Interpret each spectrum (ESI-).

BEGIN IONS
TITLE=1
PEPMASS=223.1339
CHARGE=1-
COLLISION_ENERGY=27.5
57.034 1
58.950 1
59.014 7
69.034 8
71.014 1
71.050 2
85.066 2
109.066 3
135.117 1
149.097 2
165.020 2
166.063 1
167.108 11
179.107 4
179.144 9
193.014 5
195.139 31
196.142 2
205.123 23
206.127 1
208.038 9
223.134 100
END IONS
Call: The ion is C13H19O3-. Class: Fatty Acyls. Estimated probability 1.00.
Peak assignments: m/z 223.134 precursor; m/z 205.123 C13H17O2-; m/z 195.139 C12H19O2-; m/z 179.144 C12H19O-; m/z 179.107 C11H15O2-; m/z 167.108 C10H15O2-; m/z 149.097 C10H13O-; m/z 109.066 C7H9O-; m/z 85.066 C5H9O-; m/z 71.050 C4H7O-; m/z 71.014 C3H3O2-; m/z 69.034 C4H5O-; m/z 59.014 C2H3O2-; m/z 57.034 C3H5O-

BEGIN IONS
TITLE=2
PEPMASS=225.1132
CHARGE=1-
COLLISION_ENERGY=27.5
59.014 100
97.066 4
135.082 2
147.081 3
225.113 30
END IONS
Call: Likely formula C12H18O4 ([M-H]-, ion C12H17O4-). Estimated probability 0.99.
Ranked candidates for C12H18O4 [M-H]-: 12-hydroxyjasmonic acid, O=C(O)CC1CCC(=O)C1CC=CCCO: 42%; 4'-hydroxyjasmonic acid, CC(O)C=CCC1C(=O)CCC1CC(=O)O: 6%; not listed: 52%
Peak assignments: m/z 225.113 precursor; m/z 97.066 C6H9O-; m/z 59.014 C2H3O2-

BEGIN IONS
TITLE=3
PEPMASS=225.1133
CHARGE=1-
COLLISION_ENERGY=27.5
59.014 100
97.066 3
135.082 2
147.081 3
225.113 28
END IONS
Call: Likely formula C12H18O4 ([M-H]-, ion C12H17O4-). Estimated probability 0.99.
Ranked candidates for C12H18O4 [M-H]-: 12-hydroxyjasmonic acid, O=C(O)CC1CCC(=O)C1CC=CCCO: 42%; 4'-hydroxyjasmonic acid, CC(O)C=CCC1C(=O)CCC1CC(=O)O: 6%; not listed: 52%
Peak assignments: m/z 225.113 precursor; m/z 59.014 C2H3O2-

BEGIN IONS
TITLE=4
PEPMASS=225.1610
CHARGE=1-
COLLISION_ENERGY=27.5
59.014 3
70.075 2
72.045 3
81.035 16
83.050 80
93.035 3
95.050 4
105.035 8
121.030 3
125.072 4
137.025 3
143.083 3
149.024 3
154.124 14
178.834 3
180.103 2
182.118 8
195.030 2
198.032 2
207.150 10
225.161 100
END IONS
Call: Likely formula C12H22N2O2 ([M-H]-, ion C12H21N2O2-). Estimated probability 0.93.
Peak assignments: m/z 225.161 precursor; m/z 207.150 C12H19N2O-; m/z 182.118 C10H16NO2-; m/z 154.124 C9H16NO-; m/z 125.072 C6H9N2O-; m/z 105.035 C7H5O-; m/z 95.050 C6H7O-; m/z 93.035 C6H5O-; m/z 83.050 C5H7O-; m/z 81.035 C5H5O-

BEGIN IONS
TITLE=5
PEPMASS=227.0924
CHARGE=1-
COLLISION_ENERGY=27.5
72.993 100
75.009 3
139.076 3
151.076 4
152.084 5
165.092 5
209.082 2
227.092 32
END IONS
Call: The ion is C11H15O5-. Estimated probability 1.00.
Peak assignments: m/z 227.092 precursor; m/z 165.092 C10H13O2-; m/z 151.076 C9H11O2-; m/z 72.993 C2HO3-

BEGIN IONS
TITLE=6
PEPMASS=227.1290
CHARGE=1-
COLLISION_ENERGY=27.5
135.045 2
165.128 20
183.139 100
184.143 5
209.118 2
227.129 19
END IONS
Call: The ion is C12H19O4-. Class: Fatty Acyls. Estimated probability 1.00.
Peak assignments: m/z 227.129 precursor; m/z 183.139 C11H19O2-; m/z 165.128 C11H17O-

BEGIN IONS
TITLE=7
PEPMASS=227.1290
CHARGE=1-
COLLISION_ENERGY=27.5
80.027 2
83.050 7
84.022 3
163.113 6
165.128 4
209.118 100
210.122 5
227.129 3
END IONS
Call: The ion is C12H19O4-. Estimated probability 1.00.
Peak assignments: m/z 227.129 precursor; m/z 209.118 C12H17O3-; m/z 165.128 C11H17O-; m/z 163.113 C11H15O-; m/z 83.050 C5H7O-

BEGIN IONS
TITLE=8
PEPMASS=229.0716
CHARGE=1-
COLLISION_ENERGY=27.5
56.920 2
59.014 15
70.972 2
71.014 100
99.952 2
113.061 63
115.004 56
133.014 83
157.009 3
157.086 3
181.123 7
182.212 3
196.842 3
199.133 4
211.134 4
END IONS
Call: The ion is C10H13O6-. Estimated probability 1.00.
Peak assignments: m/z 133.014 C4H5O5-; m/z 115.004 C4H3O4-; m/z 113.061 C6H9O2-; m/z 71.014 C3H3O2-; m/z 59.014 C2H3O2-

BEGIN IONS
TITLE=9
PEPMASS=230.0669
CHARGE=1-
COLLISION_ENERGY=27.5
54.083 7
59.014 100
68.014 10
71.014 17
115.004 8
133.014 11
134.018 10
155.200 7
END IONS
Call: Likely formula C9H13NO6 ([M-H]-, ion C9H12NO6-). Estimated probability 0.90.
Peak assignments: m/z 133.014 C4H5O5-; m/z 115.004 C4H3O4-; m/z 71.014 C3H3O2-; m/z 68.014 C3H2NO-; m/z 59.014 C2H3O2-

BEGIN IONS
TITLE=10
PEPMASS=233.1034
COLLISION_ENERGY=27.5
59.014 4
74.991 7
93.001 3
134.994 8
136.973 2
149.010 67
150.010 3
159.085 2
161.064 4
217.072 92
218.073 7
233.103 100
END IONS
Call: Unassigned.

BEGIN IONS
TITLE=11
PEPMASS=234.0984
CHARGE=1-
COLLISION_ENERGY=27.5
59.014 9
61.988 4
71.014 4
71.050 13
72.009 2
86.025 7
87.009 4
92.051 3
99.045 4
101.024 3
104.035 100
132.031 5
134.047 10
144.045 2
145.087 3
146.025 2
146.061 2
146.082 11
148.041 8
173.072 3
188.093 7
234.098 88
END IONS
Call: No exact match. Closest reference: Hopantenic acid, CC(C)(CO)C(O)C(=O)NCCCC(=O)O ([M-H]- 232.1190), shifted by +1.9793 (+O -CH2). Likely C9H17NO6, observed as [M-H]-. Treat the relationship as a lead only.
Peak assignments: m/z 234.098 precursor; m/z 146.082 C6H12NO3-; m/z 132.031 C4H6NO4-; m/z 104.035 C3H6NO3-; m/z 101.024 C4H5O3-; m/z 99.045 C5H7O2-; m/z 86.025 C3H4NO2-; m/z 71.050 C4H7O-

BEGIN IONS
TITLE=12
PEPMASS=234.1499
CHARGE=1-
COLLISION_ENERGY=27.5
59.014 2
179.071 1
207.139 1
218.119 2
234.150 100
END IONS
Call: Likely formula C14H21NO2 ([M-H]-, ion C14H20NO2-). Class: Benzene and substituted derivatives. Estimated probability 0.98.
Ranked candidates for C14H21NO2 [M-H]-: 2,6-ditert-butyl-4-nitrosophenol, CC(C)(C)c1cc(N=O)cc(C(C)(C)C)c1O: 20%; not listed: 80%
Peak assignments: m/z 234.150 precursor; m/z 218.119 C13H16NO2-; m/z 207.139 C13H19O2-; m/z 59.014 C2H3O2-

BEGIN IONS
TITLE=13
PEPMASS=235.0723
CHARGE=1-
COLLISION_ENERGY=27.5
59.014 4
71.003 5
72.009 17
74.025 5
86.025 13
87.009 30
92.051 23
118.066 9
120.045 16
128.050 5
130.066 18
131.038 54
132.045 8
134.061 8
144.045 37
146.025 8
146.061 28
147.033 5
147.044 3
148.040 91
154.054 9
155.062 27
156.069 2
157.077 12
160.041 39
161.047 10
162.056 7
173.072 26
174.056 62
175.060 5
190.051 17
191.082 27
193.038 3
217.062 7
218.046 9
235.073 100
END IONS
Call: Likely formula C11H12N2O4 ([M-H]-, ion C11H11N2O4-). Estimated probability 0.96.
Ranked candidates for C11H12N2O4 [M-H]-: Formylkynurenine, NC(CC(=O)c1ccccc1NC=O)C(=O)O: 4%; NC(CC12OOC1Nc1ccccc12)C(=O)O: 4%; 3-(3-hydroxy-2-oxo-2,3-dihydro-1H-indol-3-yl)-alanine, NC(CC1(O)C(=O)Nc2ccccc21)C(=O)O: 3%; not listed: 89%
Peak assignments: m/z 235.073 precursor; m/z 218.046 C11H8NO4-; m/z 217.062 C11H9N2O3-; m/z 191.082 C10H11N2O2-; m/z 190.051 C10H8NO3-; m/z 174.056 C10H8NO2-; m/z 173.072 C10H9N2O-; m/z 162.056 C9H8NO2-; m/z 160.041 C9H6NO2-; m/z 157.077 C10H9N2-; m/z 155.062 C10H7N2-; m/z 148.040 C8H6NO2-; m/z 146.061 C9H8NO-; m/z 144.045 C9H6NO-; m/z 134.061 C8H8NO-; m/z 132.045 C8H6NO-; m/z 131.038 C8H5NO-•; m/z 130.066 C9H8N-; m/z 128.050 C9H6N-; m/z 120.045 C7H6NO-; m/z 118.066 C8H8N-; m/z 92.051 C6H6N-; m/z 87.009 C3H3O3-; m/z 86.025 C3H4NO2-; m/z 74.025 C2H4NO2-; m/z 72.009 C2H2NO2-; m/z 59.014 C2H3O2-

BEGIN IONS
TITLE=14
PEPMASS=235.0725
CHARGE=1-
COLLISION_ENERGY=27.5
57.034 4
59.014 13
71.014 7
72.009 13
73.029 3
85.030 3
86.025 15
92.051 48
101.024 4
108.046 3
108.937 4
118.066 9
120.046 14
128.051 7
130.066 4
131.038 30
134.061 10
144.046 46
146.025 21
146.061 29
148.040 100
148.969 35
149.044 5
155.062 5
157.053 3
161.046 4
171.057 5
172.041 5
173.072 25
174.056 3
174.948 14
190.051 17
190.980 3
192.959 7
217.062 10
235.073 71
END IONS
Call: Likely formula C11H12N2O4 ([M-H]-, ion C11H11N2O4-). Estimated probability 0.98.
Peak assignments: m/z 235.073 precursor; m/z 217.062 C11H9N2O3-; m/z 190.051 C10H8NO3-; m/z 173.072 C10H9N2O-; m/z 172.041 C10H6NO2-; m/z 171.057 C10H7N2O-; m/z 155.062 C10H7N2-; m/z 148.040 C8H6NO2-; m/z 146.061 C9H8NO-; m/z 144.046 C9H6NO-; m/z 134.061 C8H8NO-; m/z 131.038 C8H5NO-•; m/z 130.066 C9H8N-; m/z 128.051 C9H6N-; m/z 120.046 C7H6NO-; m/z 118.066 C8H8N-; m/z 92.051 C6H6N-; m/z 86.025 C3H4NO2-; m/z 72.009 C2H2NO2-; m/z 71.014 C3H3O2-; m/z 59.014 C2H3O2-

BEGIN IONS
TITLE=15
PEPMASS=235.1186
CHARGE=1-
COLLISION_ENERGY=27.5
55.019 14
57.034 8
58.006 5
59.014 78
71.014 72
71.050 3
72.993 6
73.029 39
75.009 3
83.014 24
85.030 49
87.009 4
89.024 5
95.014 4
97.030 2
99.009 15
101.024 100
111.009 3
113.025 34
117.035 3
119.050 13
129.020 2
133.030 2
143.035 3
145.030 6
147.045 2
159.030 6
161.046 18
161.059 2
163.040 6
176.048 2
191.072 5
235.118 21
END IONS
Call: Likely formula C10H20O6 ([M-H]-, ion C10H19O6-). Class: Organooxygen compounds. Estimated probability 0.98.
Ranked candidates for C10H20O6 [M-H]-: 2-(hydroxymethyl)-6-(2-methylpropoxy)oxane-3,4,5-triol, CC(C)COC1OC(CO)C(O)C(O)C1O: 8%; Butyl-a-glucopyranoside, CCCCOC1OC(CO)C(O)C(O)C1O: 5%; 2,5-bis(hydroxymethyl)-2-(2-methylpropoxy)oxolane-3,4-diol, CC(C)COC1(CO)OC(CO)C(O)C1O: 3%; not listed: 84%
Peak assignments: m/z 235.118 precursor; m/z 161.046 C6H9O5-; m/z 119.050 C8H7O-; m/z 113.025 C5H5O3-; m/z 101.024 C4H5O3-; m/z 99.009 C4H3O3-; m/z 89.024 C3H5O3-; m/z 87.009 C3H3O3-; m/z 85.030 C4H5O2-; m/z 83.014 C4H3O2-; m/z 73.029 C3H5O2-; m/z 72.993 C2HO3-; m/z 71.014 C3H3O2-; m/z 59.014 C2H3O2-; m/z 57.034 C3H5O-; m/z 55.019 C3H3O-

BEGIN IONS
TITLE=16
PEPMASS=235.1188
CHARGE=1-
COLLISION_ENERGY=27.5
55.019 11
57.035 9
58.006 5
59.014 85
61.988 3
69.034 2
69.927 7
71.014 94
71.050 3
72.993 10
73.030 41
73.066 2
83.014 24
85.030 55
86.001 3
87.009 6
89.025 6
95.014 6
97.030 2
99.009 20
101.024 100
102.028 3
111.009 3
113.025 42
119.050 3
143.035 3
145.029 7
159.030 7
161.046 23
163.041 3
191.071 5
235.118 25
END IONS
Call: Likely formula C10H20O6 ([M-H]-, ion C10H19O6-). Class: Organooxygen compounds. Estimated probability 0.98.
Ranked candidates for C10H20O6 [M-H]-: 2-(hydroxymethyl)-6-(2-methylpropoxy)oxane-3,4,5-triol, CC(C)COC1OC(CO)C(O)C(O)C1O: 8%; Butyl-a-glucopyranoside, CCCCOC1OC(CO)C(O)C(O)C1O: 5%; 2,5-bis(hydroxymethyl)-2-(2-methylpropoxy)oxolane-3,4-diol, CC(C)COC1(CO)OC(CO)C(O)C1O: 3%; not listed: 84%
Peak assignments: m/z 235.118 precursor; m/z 161.046 C6H9O5-; m/z 113.025 C5H5O3-; m/z 101.024 C4H5O3-; m/z 99.009 C4H3O3-; m/z 95.014 C5H3O2-; m/z 89.025 C3H5O3-; m/z 87.009 C3H3O3-; m/z 85.030 C4H5O2-; m/z 83.014 C4H3O2-; m/z 73.030 C3H5O2-; m/z 72.993 C2HO3-; m/z 71.014 C3H3O2-; m/z 59.014 C2H3O2-; m/z 57.035 C3H5O-; m/z 55.019 C3H3O-

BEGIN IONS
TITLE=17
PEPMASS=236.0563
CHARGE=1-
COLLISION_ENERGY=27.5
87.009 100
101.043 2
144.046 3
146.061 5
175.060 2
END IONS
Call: Tentative composition C11H10NO5-. Estimated probability 0.60.
Peak assignments: m/z 146.061 C9H8NO-; m/z 87.009 C3H3O3-

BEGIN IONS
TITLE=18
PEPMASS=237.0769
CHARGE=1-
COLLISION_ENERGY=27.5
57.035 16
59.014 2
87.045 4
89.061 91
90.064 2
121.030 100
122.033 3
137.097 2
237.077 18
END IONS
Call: Likely formula C12H14O5 ([M-H]-, ion C12H13O5-). Class: Benzene and substituted derivatives. Estimated probability 0.98.
Ranked candidates for C12H14O5 [M-H]-: CC(O)C(C)OC(=O)c1ccccc1C(=O)O (in silico): 17%; not listed: 83%
Peak assignments: m/z 237.077 precursor; m/z 121.030 C7H5O2-; m/z 89.061 C4H9O2-; m/z 57.035 C3H5O-

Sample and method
Source given for the study: Perilla frutescens
Acquired on: Q Exactive
Project: Reference metabolome of Perilla frutescens, several tissues, redundant spectra removed
